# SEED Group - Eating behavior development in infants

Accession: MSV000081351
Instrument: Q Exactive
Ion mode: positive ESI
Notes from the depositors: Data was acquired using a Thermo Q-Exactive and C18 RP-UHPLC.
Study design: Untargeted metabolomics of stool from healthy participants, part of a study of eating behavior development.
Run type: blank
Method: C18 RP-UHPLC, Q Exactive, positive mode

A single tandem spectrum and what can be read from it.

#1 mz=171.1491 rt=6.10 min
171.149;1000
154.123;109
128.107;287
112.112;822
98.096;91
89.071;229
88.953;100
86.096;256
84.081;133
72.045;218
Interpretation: The ion is C9H19N2O+. Confidence 1.00.
Annotated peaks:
- 72.045 = C3H6NO+ loss of C6H13N
- 84.081 = C5H10N+ loss of C4H9NO
- 86.096 = C5H12N+ loss of C4H7NO
- 89.071 = C3H9N2O+ loss of C6H10
- 98.096 = C6H12N+ loss of C3H7NO
- 112.112 = C7H14N+ loss of C2H5NO
- 128.107 = C7H14NO+ loss of C2H5N
- 154.123 = C9H16NO+ loss of NH3
- 171.149 = C9H19N2O+ (precursor)
